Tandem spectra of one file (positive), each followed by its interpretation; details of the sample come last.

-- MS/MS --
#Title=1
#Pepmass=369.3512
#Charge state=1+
[81.0704:30] (C6H9+)
[83.0860:17] (C6H11+)
[93.0712:12]
[95.0859:40] (C7H11+)
[97.1015:12] (C7H13+)
[105.0702:13] (C8H9+)
[107.0857:16] (C8H11+)
[109.1013:41] (C8H13+)
[111.1182:11]
[119.0857:13] (C9H11+)
[121.1012:14] (C9H13+)
[123.1168:16] (C9H15+)
[133.1010:18] (C10H13+)
[135.1167:38] (C10H15+)
[147.1166:66] (C11H15+)
[149.1323:19] (C11H17+)
[161.1322:54] (C12H17+)
[175.1479:19] (C13H19+ (C14H26 lost))
[189.1663:11]
[215.1792:15] (C16H23+ (C11H22 lost))
[243.2101:11] (C18H27+ (C9H18 lost))
[369.3507:100] (precursor)
Assignment: Ion formula C27H45+; adduct and structure open. Class: Steroids and steroid derivatives. RT 447 s.

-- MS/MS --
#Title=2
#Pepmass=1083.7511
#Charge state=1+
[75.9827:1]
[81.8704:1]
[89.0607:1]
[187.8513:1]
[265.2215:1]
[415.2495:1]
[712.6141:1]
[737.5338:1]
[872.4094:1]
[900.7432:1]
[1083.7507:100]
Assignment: Not annotated. RT 438 s.

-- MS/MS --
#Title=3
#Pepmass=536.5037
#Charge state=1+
[81.0704:10] (C6H9+)
[83.0861:8] (C6H11+)
[85.1018:8] (C6H13+)
[89.0602:9]
[95.0859:17] (C7H11+)
[97.1026:5]
[109.0662:4]
[109.1027:8]
[123.1179:3]
[133.0874:7]
[252.2726:6]
[256.2629:10] (C16H34NO+)
[262.2521:19] (C18H32N+)
[263.2408:10]
[280.2348:4]
[280.2630:100] (C18H34NO+)
[281.2666:20]
[290.2874:4]
[298.2736:26] (C18H36NO2+)
[299.2813:5]
[308.2940:11] (C20H38NO+)
[518.4918:10] (C34H64NO2+ (H2O lost))
Assignment: Ion C34H66NO3+, likely [M+H]+ of C34H65NO3; structure open. RT 401 s.

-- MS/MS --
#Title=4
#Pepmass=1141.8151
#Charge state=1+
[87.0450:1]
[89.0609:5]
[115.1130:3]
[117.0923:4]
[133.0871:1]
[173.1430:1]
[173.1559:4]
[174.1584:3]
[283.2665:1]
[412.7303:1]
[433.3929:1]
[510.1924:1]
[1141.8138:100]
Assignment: Not annotated. RT 383 s.

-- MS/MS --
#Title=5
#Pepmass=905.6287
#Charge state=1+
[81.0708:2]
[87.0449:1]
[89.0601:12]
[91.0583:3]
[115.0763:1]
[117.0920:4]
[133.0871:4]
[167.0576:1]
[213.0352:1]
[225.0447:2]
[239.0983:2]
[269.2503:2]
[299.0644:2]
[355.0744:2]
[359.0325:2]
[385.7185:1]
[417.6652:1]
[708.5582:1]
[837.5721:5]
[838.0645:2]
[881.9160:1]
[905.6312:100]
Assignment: No confident match or formula. RT 421 s.

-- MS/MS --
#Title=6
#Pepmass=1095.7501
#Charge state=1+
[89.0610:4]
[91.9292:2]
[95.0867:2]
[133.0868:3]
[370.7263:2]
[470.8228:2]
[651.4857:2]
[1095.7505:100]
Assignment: No confident match or formula. RT 444 s.

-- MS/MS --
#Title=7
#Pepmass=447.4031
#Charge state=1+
[83.0859:3]
[85.1016:16] (C6H13+)
[89.0601:100]
[90.0634:4]
[97.1015:5] (C7H13+)
[107.0705:7] (C4H11O3+)
[111.1170:3]
[133.0858:37]
[134.0892:3]
[151.0962:11] (C6H15O4+)
[177.1118:7]
[195.1223:22] (C8H19O5+)
[196.1257:2]
Assignment: Ion C26H55O5+, likely [M+H]+ of C26H54O5; structure open. RT 380 s.
Ranked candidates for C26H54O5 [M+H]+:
  2-[2-[2-(2-octadecoxyethoxy)ethoxy]ethoxy]ethanol, CCCCCCCCCCCCCCCCCCOCCOCCOCCOCCO, p=49%
  none of these, p=51%

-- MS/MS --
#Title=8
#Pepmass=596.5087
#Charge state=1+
[83.0861:5] (C6H11+)
[85.1017:18] (C6H13+)
[87.0445:3]
[89.0602:100]
[90.0634:5]
[97.1016:6] (C7H13+)
[99.1172:3]
[111.1171:4] (C8H15+)
[117.0912:5] (C6H13O2+)
[133.0859:55]
[134.0892:4]
[177.1120:16]
[221.1381:3]
[283.1746:2]
[327.2008:7] (C14H31O8+)
[341.3409:4]
[579.4827:8] (C32H67O8+ (NH3 lost))
[580.4854:4]
Assignment: Ion C32H70NO8+, likely [M+NH4]+ of C32H66O8; structure open. RT 379 s.
Ranked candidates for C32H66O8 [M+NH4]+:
  CCCCCCCCCCCCCCCCCCOCCOCCOCCOCCOCCOCCOCCO, p=51%
  none of these, p=49%

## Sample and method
Organism or sample type: Homo sapiens
MS platform: Q Exactive
Study design: Skin and clothing surfaces of volunteers were swabbed to map the chemicals found on the body and belongings. Samples from head, hands, face, pants and shoes were collected from several volunteers and analyzed by untargeted MS/MS.
Preparation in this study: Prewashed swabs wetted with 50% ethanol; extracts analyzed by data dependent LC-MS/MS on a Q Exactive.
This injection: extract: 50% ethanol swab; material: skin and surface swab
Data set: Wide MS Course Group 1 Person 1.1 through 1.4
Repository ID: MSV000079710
